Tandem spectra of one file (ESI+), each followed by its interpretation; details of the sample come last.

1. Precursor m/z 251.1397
72.0806	4
92.0495	24	C6H6N+
110.0611	5	C6H8NO+
114.0917	100	C6H12NO+
115.0941	4
120.0445	92	C7H6NO+
121.0478	4
Annotation: C13H19N2O3+; most likely C13H18N2O3 as [M+H]+. No structure assigned. Likely class: Benzene and substituted derivatives. RT = 5.1 min

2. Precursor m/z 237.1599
72.0815	6	C4H10N+ (piece *N(CC)CC)
92.0497	24	C6H6N+
100.1121	92	C6H14N+
110.0596	4	C6H8NO+
120.0445	100	C7H6NO+ (piece *C(=O)c1ccc(N)cc1)
121.0452	5
164.0706	32	C9H10NO2+ (piece *CCOC(=O)c1ccc(N)cc1)
Annotation: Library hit: Procaine; C13H20N2O2; [M+H]+; CCN(CC)CCOC(=O)c1ccc(N)cc1. RT = 5.2 min

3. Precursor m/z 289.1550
72.0807	7	C4H10N+
90.0332	11	C6H4N+
95.0134	55	C5H3O2+
100.1126	100	C6H14N+
101.1174	4
121.0286	7	C7H5O2+
124.0305	16
130.0295	19
194.0515	11
211.1466	8
212.1418	4
213.1580	5
216.0668	24	C12H10NO3+ (C4H11N lost)
Annotation: Best formula C16H20N2O3 as [M+H]+; not identified further. RT = 5.2 min

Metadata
Mass spectrometer: ESI-qQTOF Impact II
Sample: run type: medium control; extract: ethyl acetate crude extract; method: positive mode UPLC-MS/MS; medium: A1
Title: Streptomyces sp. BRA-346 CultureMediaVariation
Tags: Marine Bacteria, Epoxyketone peptides, Proteasome inhibitors, Lipopeptides, Metabolomics, NP3_MS_Workflow
